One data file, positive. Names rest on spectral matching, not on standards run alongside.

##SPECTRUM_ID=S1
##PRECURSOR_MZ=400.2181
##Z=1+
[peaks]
- [85.029,100] C4H5O2+
- [97.028,58] C5H5O2+
- [109.029,8] C6H5O2+
- [115.039,33] C5H7O3+
- [127.039,50] C6H7O3+
- [133.050,32] C5H9O4+
- [145.050,77] C6H9O4+
- [163.060,18] C6H11O5+
- [241.071,8]
- [259.081,9]
Result: Likely formula C16H30O10 ([M+NH4]+, ion C16H34NO10+). Likely class: Fatty Acyls. (p = 1.00). Eluted at 2.0 min.
Chance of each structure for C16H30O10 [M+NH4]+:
- CC(C)CCOC1OC(COC2OCC(O)C(O)C2O)C(O)C(O)C1O (0.13)
- CCCCCOC1OC(COC2OCC(O)C(O)C2O)C(O)C(O)C1O (in silico) (0.07)
- other (0.80)

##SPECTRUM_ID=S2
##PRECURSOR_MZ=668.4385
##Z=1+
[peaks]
- [83.086,28] C6H11+
- [109.101,18] C8H13+
- [173.133,28] C13H17+
- [179.143,19] C12H19O+
- [219.138,24] C14H19O2+
- [237.145,19]
- [335.237,23] C24H31O+
- [353.248,100] C24H33O2+
- [371.258,61] C24H35O3+
- [389.269,69] C24H37O4+
Result: Likely formula C36H58O10 ([M+NH4]+, ion C36H62NO10+). Likely class: Steroids and steroid derivatives. (p = 0.90). Eluted at 3.0 min.

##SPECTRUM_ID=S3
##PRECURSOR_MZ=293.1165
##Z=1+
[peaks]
- [78.037,10] C2H8NS+
- [102.037,26] C4H8NS+
- [103.039,24] C4H7O3+
- [126.055,18] C6H8NO2+
- [127.039,8] C6H7O3+
- [131.064,21] C5H11N2S+
- [132.048,13] C5H10NOS+
- [149.074,100] C5H13N2OS+
- [180.066,32] C9H10NO3+
- [293.116,87] precursor
Result: Ion formula C11H21N2O5S+; adduct and structure open. (p = 0.91). Eluted at 2.0 min.

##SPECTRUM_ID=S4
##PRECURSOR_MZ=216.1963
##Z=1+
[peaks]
- [83.086,3]
- [97.101,3]
- [123.872,2]
- [151.978,3]
- [153.127,3]
- [162.136,2]
- [198.150,3]
- [198.185,100] C12H24NO+
- [213.130,2]
- [216.196,66] precursor
Result: Likely formula C12H25NO2 ([M+H]+, ion C12H26NO2+). (p = 0.96). Eluted at 3.0 min.
Chance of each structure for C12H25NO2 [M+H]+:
- 12-Aminododecanoic acid, NCCCCCCCCCCCC(=O)O (0.12)
- other (0.88)

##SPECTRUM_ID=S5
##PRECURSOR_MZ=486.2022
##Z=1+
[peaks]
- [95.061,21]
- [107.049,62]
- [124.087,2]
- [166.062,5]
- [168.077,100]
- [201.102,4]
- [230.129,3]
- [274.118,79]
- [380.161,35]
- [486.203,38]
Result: Unknown. Eluted at 2.1 min.

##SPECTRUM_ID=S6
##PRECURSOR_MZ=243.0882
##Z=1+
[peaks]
- [172.087,17] C10H10N3+
- [174.103,1]
- [190.098,1]
- [198.066,2] C11H8N3O+
- [200.082,4] C11H10N3O+
- [216.077,15] C11H10N3O2+
- [218.093,1]
- [243.088,100] precursor
Result: Level 2: lumichrome | C12H10N4O2 | [M+H]+ | c1(C)cc2nc3nc(O)nc(O)c3nc2cc1C. (Organoheterocyclic compounds / Pteridines and derivatives). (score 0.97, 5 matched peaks). Eluted at 2.7 min.

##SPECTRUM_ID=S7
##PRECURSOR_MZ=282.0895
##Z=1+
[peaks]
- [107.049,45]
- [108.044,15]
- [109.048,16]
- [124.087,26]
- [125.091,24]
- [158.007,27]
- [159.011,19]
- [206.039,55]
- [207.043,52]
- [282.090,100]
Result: Unassigned. Eluted at 2.0 min.

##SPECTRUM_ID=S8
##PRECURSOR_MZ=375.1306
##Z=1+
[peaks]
- [85.029,15] C4H5O2+
- [97.029,31] C5H5O2+
- [115.039,9] C5H7O3+
- [137.059,18] C8H9O2+
- [172.087,10] C10H10N3+
- [243.088,100] C12H11N4O2+
- [285.098,26] C14H13N4O3+
- [339.109,10] C17H15N4O4+
- [357.121,38] C17H17N4O5+
- [375.130,88] precursor
Result: Likely formula C17H18N4O6 ([M+H]+, ion C17H19N4O6+). Likely class: Pteridines and derivatives. (p = 0.99). Eluted at 2.1 min.
Chance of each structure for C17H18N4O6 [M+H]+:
- Cc1cc2nc3c(=O)[nH]c(=O)nc-3n(CC(O)C(O)C(=O)CO)c2cc1C (0.30)
- Cc1cc2nc3c(=O)[nH]c(=O)nc-3n(CC3OC(O)C(O)C3O)c2cc1C (0.12)
- other (0.58)

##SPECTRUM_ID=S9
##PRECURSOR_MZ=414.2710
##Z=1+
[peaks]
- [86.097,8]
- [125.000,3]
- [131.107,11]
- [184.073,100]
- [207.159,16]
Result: Unknown. Eluted at 2.1 min.

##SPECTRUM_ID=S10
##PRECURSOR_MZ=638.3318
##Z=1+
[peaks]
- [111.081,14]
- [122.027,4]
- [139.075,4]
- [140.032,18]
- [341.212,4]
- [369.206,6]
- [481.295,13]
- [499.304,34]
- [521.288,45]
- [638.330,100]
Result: Not annotated. Eluted at 3.1 min.

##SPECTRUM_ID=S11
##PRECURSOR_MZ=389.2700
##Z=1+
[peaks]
- [83.049,100] C5H7O+
- [107.086,17] C8H11+
- [159.117,23] C12H15+
- [161.096,47] C11H13O+
- [161.132,15] C12H17+
- [177.127,28] C12H17O+
- [179.143,42] C12H19O+
- [219.138,52] C14H19O2+
- [237.149,42] C14H21O3+
- [371.259,17] C24H35O3+
Result: Ion formula C24H37O4+; adduct and structure open. (p = 0.99). Eluted at 3.0 min.

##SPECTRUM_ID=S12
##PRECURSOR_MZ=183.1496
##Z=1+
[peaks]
- [85.065,8] C5H9O+
- [100.076,16] C5H10NO+
- [113.964,3]
- [156.138,100] C9H18NO+
- [183.149,15] precursor
Result: Likely formula C10H18N2O ([M+H]+, ion C10H19N2O+). (p = 0.99). Eluted at 2.8 min.

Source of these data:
Species: Cucumis melo
Acquired on: Q Exactive
This injection: time: 5 days; material: root, middle section
Study: bacterized roots
